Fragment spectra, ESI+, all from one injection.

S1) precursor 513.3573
95.086  73 C7H11+
107.086  62 C8H11+
109.102  51 C8H13+
119.086  58 C9H11+
121.101  66
133.101  71
145.101  53
159.117  47 C12H15+
173.132  48 C13H17+
513.358  100 C32H49O5+ (precursor)
ID: [M+H-H2O]+, C32H50O6, CC(=O)OC(C1CC(C)C2=C3CC(O)C4C5(C)CCC(=O)C(C)(C)C5CCC4(C)C3(C)CC2O1)C(C)(C)O, Alisol F 24-acetate [level 2]. (Lipids and lipid-like molecules > Prenol lipids). It comes off at 5.5 min.

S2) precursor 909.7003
81.071  60 C6H9+
121.102  100
133.102  37
161.133  34 C12H17+
175.148  47 C13H19+
177.164  32 C13H21+
201.164  44 C15H21+
343.264  56
409.347  36 C29H45O+
455.353  35 C30H47O3+
ID: Level 3: C30H46O3 | [2M+H]+ | CC(=CCCC(C)C1CCC2(C)C3=CCC4C(C)(C)C(=O)CCC4(C)C3CCC12C)C(=O)O or isomer. Belongs to Lipids and lipid-like molecules / Prenol lipids. It comes off at 7.8 min.

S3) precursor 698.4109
79.055  63 C6H7+
81.070  58 C6H9+
91.055  91 C7H7+
93.070  94 C7H9+
95.049  51
105.070  100 C8H9+
119.086  54 C9H11+
131.086  55 C10H11+
143.085  46 C11H11+
145.101  47
ID: Level 3: C36H56O12 | [M+NH4]+ | Suavissimoside R1 or isomer | CC1CCC2(C(=O)OC3OC(CO)C(O)C(O)C3O)CCC3(C)C(=CCC4C5(C)CC(O)C(O)C(C)(C(=O)O)C5CCC43C)C2C1(C)O The isomer Glucopyranose, 1-O-[(2alpha,3beta,5xi,9xi,18xi)-2,3,19,24-tetrahydroxy-24,28-dioxoolean-12-en-28-yl]- (CC1(C)CCC2(C(=O)OC3OC(CO)C(O)C(O)C3O)CCC3(C)C(=CCC4C5(C)CC(O)C(O)C(C)(C(=O)O)C5CCC43C)C2C1O) fits about as well. Belongs to Lipids and lipid-like molecules / Prenol lipids. It comes off at 5.7 min.

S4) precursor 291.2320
81.070  49 C6H9+
95.086  56 C7H11+
107.086  36 C8H11+
123.081  48 C8H11O+
149.133  77 C11H17+
173.133  34 C13H17+
191.143  37
231.211  32
255.211  100 C19H27+
273.221  67 C19H29O+
ID: Formula C19H30O2, ion [M+H]+. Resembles Androsterone (CC12CCC3C(CCC4CC(O)CCC43C)C1CCC2=O) but not peak for peak; possibly an isomer. Could also be Dihydrotestosterone (CC12CCC3C(CCC4CC(=O)CCC43C)C1CCC2O). Belongs to Steroids and steroid derivatives. It comes off at 4.9 min.

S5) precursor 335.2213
131.085  25 C10H11+
149.132  31 C11H17+
173.132  23 C13H17+
229.195  34 C17H25+
243.210  27 C18H27+
253.195  24 C19H25+
255.210  100 C19H27+
271.205  79 C19H27O+
275.200  28
289.215  40 C19H29O2+
ID: Level 3: C20H30O4 | [M+H]+ | C=CC1(C)CC(O)C2(CCC3C(C)(C(=O)O)CCCC3(C)C2=O)C1 or isomer. Compound class: Organic oxygen compounds > Organooxygen compounds. It comes off at 4.8 min.

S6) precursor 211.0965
105.070  6 C8H9+
133.065  8 C9H9O+
147.080  7 C10H11O+
161.060  7 C10H9O2+
165.091  35 C10H13O2+
178.063  6
193.086  100 C11H13O3+
194.089  9
196.073  7
211.096  36 C11H15O4+ (precursor)
ID: Neutral formula C11H14O4 ([M+H]+); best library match Methylxanthoxylin, SMILES COc1cc(OC)c(C(C)=O)c(O)c1C. Belongs to Organic oxygen compounds > Organooxygen compounds. It comes off at 4.6 min.

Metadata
Organism: Euphorbiaceae
Acquired on: Q-Exactive Plus
Preparation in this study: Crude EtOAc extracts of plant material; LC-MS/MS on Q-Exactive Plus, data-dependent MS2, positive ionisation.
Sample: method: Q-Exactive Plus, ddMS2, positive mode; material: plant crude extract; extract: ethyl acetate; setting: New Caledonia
Title: New Caledonian Euphorbiaceae part2
